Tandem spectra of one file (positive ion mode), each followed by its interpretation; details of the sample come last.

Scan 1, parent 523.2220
[116.0693;320 123.1163;1000[C9H15+] 151.1108;438[C10H15O+] 198.0302;319 302.1302;711 303.1166;367 304.1265;304[C13H16N6O3+•] 349.1221;600 417.1908;248 505.2087;223[C25H26FN8O3+ (loss of H2O)]]
Annotation?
Best formula C25H27FN8O4 as [M+H]+; not identified further. tR 236 s.

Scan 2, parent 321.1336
[123.0815;32 159.0428;315[C10H7O2+] 160.0456;56 177.0563;179 179.0684;28 195.0650;35 207.0651;1000[C11H11O4+] 208.0701;124 285.1083;27 321.1356;27[C17H21O6+ (precursor)]]
Which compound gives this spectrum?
Tentative composition C17H21O6+. Another ion of the same compound would help confirm this. tR 240 s.

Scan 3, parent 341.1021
[229.0479;79 257.0441;758[C14H9O5+ (loss of C5H8O)] 258.0473;124 271.0598;281[C15H11O5+ (loss of C4H6O)] 287.0543;148[C15H11O6+ (loss of C4H6)] 313.1076;934 314.1119;148 326.0782;1000[C18H14O6+•] 327.0807;159 341.1018;432[C19H17O6+ (precursor)]]
Identity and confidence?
Composition C19H17O6+; not identified further. tR 276 s.

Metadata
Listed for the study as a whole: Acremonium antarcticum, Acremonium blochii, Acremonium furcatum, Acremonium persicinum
Acquired on: impact HD
Preparation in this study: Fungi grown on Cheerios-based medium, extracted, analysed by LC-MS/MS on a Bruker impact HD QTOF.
Method: LC-MS/MS, Bruker impact HD
Medium: Cheerios-based medium
Study: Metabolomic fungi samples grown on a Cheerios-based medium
